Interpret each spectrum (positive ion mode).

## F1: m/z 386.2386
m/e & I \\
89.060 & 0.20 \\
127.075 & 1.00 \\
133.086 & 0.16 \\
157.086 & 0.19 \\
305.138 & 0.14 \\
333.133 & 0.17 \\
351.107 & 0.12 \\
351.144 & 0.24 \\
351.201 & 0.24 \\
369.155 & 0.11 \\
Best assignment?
C16H36NO9+; most likely C16H32O9 as [M+NH4]+. No structure assigned. Retention time: 262 s.
Annotated peaks: 351.201 = C16H31O8+ loss of H2O + NH3; 157.086 = C8H13O3+; 133.086 = C6H13O3+; 127.075 = C7H11O2+; 89.060 = C4H9O2+

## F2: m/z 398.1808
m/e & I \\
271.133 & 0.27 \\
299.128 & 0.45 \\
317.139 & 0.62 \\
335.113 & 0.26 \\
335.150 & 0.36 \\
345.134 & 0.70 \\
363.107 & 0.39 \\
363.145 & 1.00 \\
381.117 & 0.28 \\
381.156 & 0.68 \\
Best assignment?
C19H28NO8+; most likely C19H24O8 as [M+NH4]+. No structure assigned. Retention time: 263 s.
Annotated peaks: 381.156 = C19H25O8+ loss of NH3; 363.145 = C19H23O7+ loss of H2O + NH3; 345.134 = C19H21O6+ loss of 2 H2O + NH3; 335.150 = C18H23O6+ loss of CH5NO2; 335.113 = C17H19O7+ loss of C2H9NO; 317.139 = C18H21O5+ loss of CH7NO3; 299.128 = C18H19O4+ loss of CH9NO4; 271.133 = C17H19O3+

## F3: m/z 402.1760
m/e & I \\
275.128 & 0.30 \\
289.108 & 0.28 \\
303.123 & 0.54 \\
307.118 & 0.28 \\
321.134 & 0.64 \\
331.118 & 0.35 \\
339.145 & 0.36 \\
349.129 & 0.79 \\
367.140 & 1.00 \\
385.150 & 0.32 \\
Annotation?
C18H28NO9+; most likely C18H24O9 as [M+NH4]+. No structure assigned. Retention time: 263 s.
Annotated peaks: 385.150 = C18H25O9+ loss of NH3; 367.140 = C18H23O8+ loss of H2O + NH3; 349.129 = C18H21O7+ loss of 2 H2O + NH3; 339.145 = C17H23O7+ loss of CH5NO2; 331.118 = C18H19O6+ loss of H9NO3; 321.134 = C17H21O6+ loss of CH7NO3; 307.118 = C16H19O6+ loss of C2H9NO3; 303.123 = C17H19O5+ loss of CH9NO4; 289.108 = C16H17O5+; 275.128 = C16H19O4+

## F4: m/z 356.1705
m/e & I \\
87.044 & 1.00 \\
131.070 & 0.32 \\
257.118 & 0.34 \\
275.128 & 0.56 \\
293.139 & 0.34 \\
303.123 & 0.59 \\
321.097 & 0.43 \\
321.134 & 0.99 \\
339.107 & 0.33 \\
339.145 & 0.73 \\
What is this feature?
Composition C17H26NO7+; not identified further. Retention time: 264 s.
Annotated peaks: 339.145 = C17H23O7+ loss of NH3; 321.134 = C17H21O6+ loss of H2O + NH3; 303.123 = C17H19O5+ loss of 2 H2O + NH3; 293.139 = C16H21O5+ loss of CH5NO2; 275.128 = C16H19O4+ loss of CH7NO3; 257.118 = C16H17O3+ loss of CH9NO4; 131.070 = C6H11O3+; 87.044 = C4H7O2+

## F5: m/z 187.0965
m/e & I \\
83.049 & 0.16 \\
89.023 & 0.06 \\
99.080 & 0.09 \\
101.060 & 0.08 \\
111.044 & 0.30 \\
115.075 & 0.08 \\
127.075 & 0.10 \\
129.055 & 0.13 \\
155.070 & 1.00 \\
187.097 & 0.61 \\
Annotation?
Composition C9H15O4+; not identified further. Retention time: 264 s.
Annotated peaks: 187.097 = precursor; 155.070 = C8H11O3+ loss of CH4O; 129.055 = C6H9O3+ loss of C3H6O; 127.075 = C7H11O2+ loss of C2H4O2; 115.075 = C6H11O2+ loss of C3H4O2; 111.044 = C6H7O2+ loss of C3H8O2; 101.060 = C5H9O2+ loss of C4H6O2; 99.080 = C6H11O+ loss of C3H4O3; 89.023 = C3H5O3+ loss of C6H10O; 83.049 = C5H7O+

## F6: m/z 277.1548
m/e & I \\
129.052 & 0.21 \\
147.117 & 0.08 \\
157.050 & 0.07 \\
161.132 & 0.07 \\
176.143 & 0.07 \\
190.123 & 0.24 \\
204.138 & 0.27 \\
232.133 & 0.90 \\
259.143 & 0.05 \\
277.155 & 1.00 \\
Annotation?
C15H21N2O3+; most likely C15H20N2O3 as [M+H]+. No structure assigned. Retention time: 267 s.
Annotated peaks: 277.155 = precursor; 232.133 = C14H18NO2+ loss of CH3NO; 204.138 = C13H18NO+ loss of C2H3NO2; 190.123 = C12H16NO+ loss of C3H5NO2; 176.143 = C12H18N+; 161.132 = C12H17+; 147.117 = C11H15+

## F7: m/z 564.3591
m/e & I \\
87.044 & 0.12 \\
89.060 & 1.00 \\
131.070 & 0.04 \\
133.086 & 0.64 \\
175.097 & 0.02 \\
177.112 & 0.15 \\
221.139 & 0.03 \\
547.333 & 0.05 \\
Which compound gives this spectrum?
dodecaethylene glycol, C24H50O13, [M+NH4]+, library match (level 2). SMILES O(CCO)CCOCCOCCOCCOCCOCCOCCOCCOCCOCCOCCO. Retention time: 269 s.
Annotated peaks: 547.333 = C24H51O13+ loss of NH3; 221.139 = C10H21O5+ from *CCOCCOCCOCCOCCO; 177.112 = C8H17O4+ from *CCOCCOCCOCCO; 175.097 = C8H15O4+; 133.086 = C6H13O3+ from *CCOCCOCCO; 131.070 = C6H11O3+; 89.060 = C4H9O2+ from *CCOCCO; 87.044 = C4H7O2+

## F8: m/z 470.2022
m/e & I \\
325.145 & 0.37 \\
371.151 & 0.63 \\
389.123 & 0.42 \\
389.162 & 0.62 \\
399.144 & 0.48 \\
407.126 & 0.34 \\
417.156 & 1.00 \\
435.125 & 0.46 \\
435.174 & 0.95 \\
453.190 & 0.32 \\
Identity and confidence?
C22H32NO10+; most likely C22H28O10 as [M+NH4]+. No structure assigned. Retention time: 271 s.
Annotated peaks: 417.156 = C22H25O8+ loss of 2 H2O + NH3; 399.144 = C22H23O7+ loss of H9NO3; 389.123 = C20H21O8+ loss of C2H11NO2; 325.145 = C20H21O4+

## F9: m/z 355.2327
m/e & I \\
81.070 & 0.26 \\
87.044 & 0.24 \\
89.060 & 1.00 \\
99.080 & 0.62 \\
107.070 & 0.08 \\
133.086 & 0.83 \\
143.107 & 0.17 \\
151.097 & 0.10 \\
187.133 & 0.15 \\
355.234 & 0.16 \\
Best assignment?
Composition C16H35O8+; not identified further. Retention time: 272 s.
Annotated peaks: 355.234 = precursor; 187.133 = C10H19O3+; 151.097 = C6H15O4+; 143.107 = C8H15O2+; 133.086 = C6H13O3+; 107.070 = C4H11O3+; 99.080 = C6H11O+; 89.060 = C4H9O2+; 87.044 = C4H7O2+; 81.070 = C6H9+

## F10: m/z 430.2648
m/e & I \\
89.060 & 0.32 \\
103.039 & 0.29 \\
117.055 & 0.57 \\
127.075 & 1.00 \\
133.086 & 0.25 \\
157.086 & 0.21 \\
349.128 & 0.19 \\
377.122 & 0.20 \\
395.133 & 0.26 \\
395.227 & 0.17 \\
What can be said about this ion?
C18H40NO10+; most likely C18H36O10 as [M+NH4]+. No structure assigned. Retention time: 272 s.
Annotated peaks: 395.227 = C18H35O9+ loss of H2O + NH3; 157.086 = C8H13O3+; 133.086 = C6H13O3+; 127.075 = C7H11O2+; 117.055 = C5H9O3+; 103.039 = C4H7O3+; 89.060 = C4H9O2+

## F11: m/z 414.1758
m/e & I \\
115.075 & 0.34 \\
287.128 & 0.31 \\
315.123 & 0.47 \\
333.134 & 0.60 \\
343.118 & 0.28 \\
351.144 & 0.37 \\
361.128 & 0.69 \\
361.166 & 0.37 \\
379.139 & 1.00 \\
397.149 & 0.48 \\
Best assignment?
C19H28NO9+; most likely C19H24O9 as [M+NH4]+. No structure assigned. Retention time: 273 s.
Annotated peaks: 397.149 = C19H25O9+ loss of NH3; 379.139 = C19H23O8+ loss of H2O + NH3; 361.128 = C19H21O7+ loss of 2 H2O + NH3; 351.144 = C18H23O7+ loss of CH5NO2; 343.118 = C19H19O6+ loss of H9NO3; 333.134 = C18H21O6+ loss of CH7NO3; 315.123 = C18H19O5+ loss of CH9NO4; 287.128 = C17H19O4+; 115.075 = C6H11O2+

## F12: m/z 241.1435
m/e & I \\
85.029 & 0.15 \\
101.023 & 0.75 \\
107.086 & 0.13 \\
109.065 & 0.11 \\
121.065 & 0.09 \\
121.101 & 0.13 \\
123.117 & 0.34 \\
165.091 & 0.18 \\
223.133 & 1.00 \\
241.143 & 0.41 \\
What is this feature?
C13H21O4+; most likely C13H20O4 as [M+H]+. No structure assigned. Retention time: 273 s.
Annotated peaks: 241.143 = precursor; 223.133 = C13H19O3+ loss of H2O; 165.091 = C10H13O2+ loss of C3H8O2; 123.117 = C9H15+; 121.101 = C9H13+; 121.065 = C8H9O+; 109.065 = C7H9O+; 107.086 = C8H11+; 101.023 = C4H5O3+; 85.029 = C4H5O2+

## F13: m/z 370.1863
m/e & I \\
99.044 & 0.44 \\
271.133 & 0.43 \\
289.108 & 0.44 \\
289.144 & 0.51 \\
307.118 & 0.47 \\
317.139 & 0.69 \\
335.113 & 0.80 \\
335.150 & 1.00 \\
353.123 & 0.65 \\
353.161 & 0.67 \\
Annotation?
C18H28NO7+; most likely C18H24O7 as [M+NH4]+. No structure assigned. Retention time: 274 s.
Annotated peaks: 353.161 = C18H25O7+ loss of NH3; 335.150 = C18H23O6+ loss of H2O + NH3; 317.139 = C18H21O5+ loss of 2 H2O + NH3; 307.118 = C16H19O6+ loss of C2H9NO; 289.144 = C17H21O4+ loss of CH7NO3; 289.108 = C16H17O5+ loss of C2H11NO2; 271.133 = C17H19O3+ loss of CH9NO4; 99.044 = C5H7O2+

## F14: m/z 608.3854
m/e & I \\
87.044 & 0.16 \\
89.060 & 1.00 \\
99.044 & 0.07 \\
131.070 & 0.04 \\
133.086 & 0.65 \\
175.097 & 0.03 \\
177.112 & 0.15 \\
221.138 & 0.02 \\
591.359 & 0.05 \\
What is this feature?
[M+NH4]+ of C26H54O14. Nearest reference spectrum HO-PEG13-OH, OCCOCCOCCOCCOCCOCCOCCOCCOCCOCCOCCOCCOCCO; the fit is partial, so an isomer is as likely. Retention time: 275 s.
Annotated peaks: 221.138 = C10H21O5+; 177.112 = C8H17O4+; 133.086 = C6H13O3+; 89.060 = C4H9O2+; 87.044 = C4H7O2+

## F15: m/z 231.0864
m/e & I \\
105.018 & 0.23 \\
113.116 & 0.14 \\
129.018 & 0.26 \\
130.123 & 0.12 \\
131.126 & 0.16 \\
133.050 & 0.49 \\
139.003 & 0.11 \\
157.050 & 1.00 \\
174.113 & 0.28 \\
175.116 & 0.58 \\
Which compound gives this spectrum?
Composition C10H15O6+; not identified further. This ion alone may not settle the call. Retention time: 276 s.
Annotated peaks: 157.050 = C7H9O4+ loss of C3H6O2; 133.050 = C5H9O4+ loss of C5H6O2; 129.018 = C5H5O4+; 105.018 = C3H5O4+

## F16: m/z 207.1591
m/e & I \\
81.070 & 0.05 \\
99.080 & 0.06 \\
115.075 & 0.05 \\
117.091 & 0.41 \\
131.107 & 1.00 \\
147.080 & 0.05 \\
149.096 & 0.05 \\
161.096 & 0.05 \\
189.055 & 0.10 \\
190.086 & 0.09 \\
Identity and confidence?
C10H23O4+; most likely C10H22O4 as [M+H]+. No structure assigned. Retention time: 277 s.
Annotated peaks: 131.107 = C7H15O2+ loss of C3H8O2; 117.091 = C6H13O2+ loss of C4H10O2; 99.080 = C6H11O+; 81.070 = C6H9+

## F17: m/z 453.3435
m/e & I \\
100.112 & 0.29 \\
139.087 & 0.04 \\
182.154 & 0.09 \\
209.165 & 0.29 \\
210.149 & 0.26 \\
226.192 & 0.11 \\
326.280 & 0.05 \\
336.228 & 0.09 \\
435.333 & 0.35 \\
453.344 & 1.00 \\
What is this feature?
Composition C24H45N4O4+; not identified further. Retention time: 278 s.
Annotated peaks: 453.344 = precursor; 435.333 = C24H43N4O3+ loss of H2O; 336.228 = C18H30N3O3+; 326.280 = C18H36N3O2+; 226.192 = C12H24N3O+; 210.149 = C12H20NO2+; 209.165 = C12H21N2O+; 182.154 = C11H20NO+; 139.087 = C7H11N2O+; 100.112 = C6H14N+

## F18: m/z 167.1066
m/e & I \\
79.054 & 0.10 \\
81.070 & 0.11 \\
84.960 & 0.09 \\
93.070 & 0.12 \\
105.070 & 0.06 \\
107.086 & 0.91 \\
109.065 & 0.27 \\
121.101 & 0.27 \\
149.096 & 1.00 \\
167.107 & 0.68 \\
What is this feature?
Composition C10H15O2+; not identified further. Retention time: 279 s.
Annotated peaks: 167.107 = precursor; 149.096 = C10H13O+ loss of H2O; 121.101 = C9H13+ loss of CH2O2; 109.065 = C7H9O+ loss of C3H6O; 107.086 = C8H11+ loss of C2H4O2; 105.070 = C8H9+ loss of C2H6O2; 93.070 = C7H9+ loss of C3H6O2; 81.070 = C6H9+ loss of C4H6O2; 79.054 = C6H7+ loss of C4H8O2

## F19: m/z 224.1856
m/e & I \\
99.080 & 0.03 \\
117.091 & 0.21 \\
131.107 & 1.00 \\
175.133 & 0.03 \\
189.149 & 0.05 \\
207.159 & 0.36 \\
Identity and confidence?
C10H26NO4+; most likely C10H22O4 as [M+NH4]+. No structure assigned. Class: Organooxygen compounds. Retention time: 279 s.
Possible structures for C10H22O4 [M+NH4]+ (probability): COCC(C)OCC(C)OCC(C)O, p=8%; 3-[3-(3-methoxypropoxy)propoxy]propan-1-ol, COCCCOCCCOCCCO, p=7%; 1-[1-(2-methoxypropoxy)propan-2-yloxy]propan-2-ol, COC(C)COCC(C)OCC(C)O, p=7%; 1-[2-(2-methoxypropoxy)propoxy]propan-2-ol, COC(C)COC(C)COCC(C)O, p=3%; something else, p=75%
Annotated peaks: 207.159 = C10H23O4+ loss of NH3; 189.149 = C10H21O3+ loss of H2O + NH3; 131.107 = C7H15O2+ loss of C3H11NO2; 117.091 = C6H13O2+

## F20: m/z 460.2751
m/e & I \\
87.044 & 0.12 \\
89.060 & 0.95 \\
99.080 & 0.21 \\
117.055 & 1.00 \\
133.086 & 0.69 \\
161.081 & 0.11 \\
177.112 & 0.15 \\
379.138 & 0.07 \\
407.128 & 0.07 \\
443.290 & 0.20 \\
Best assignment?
C19H42NO11+; most likely C19H38O11 as [M+NH4]+. No structure assigned. Retention time: 279 s.
Possible structures for C19H38O11 [M+NH4]+ (probability): COC(=O)COCCOCCOCCOCCOCCOCCOCCOCCO, p=23%; O=C(O)CCOCCOCCOCCOCCOCCOCCOCCOCCO, p=7%; something else, p=70%
Annotated peaks: 177.112 = C8H17O4+; 161.081 = C7H13O4+; 133.086 = C6H13O3+; 117.055 = C5H9O3+; 99.080 = C6H11O+; 89.060 = C4H9O2+; 87.044 = C4H7O2+

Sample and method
Source given for the study: environmental samples
Acquired on: Q Exactive
Study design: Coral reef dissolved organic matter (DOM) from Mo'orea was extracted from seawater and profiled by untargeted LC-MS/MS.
Setting: coral reef, Mo'orea
Method: Q Exactive LC-MS/MS, PPL extract
Material: seawater DOM (PPL extract)
Dataset: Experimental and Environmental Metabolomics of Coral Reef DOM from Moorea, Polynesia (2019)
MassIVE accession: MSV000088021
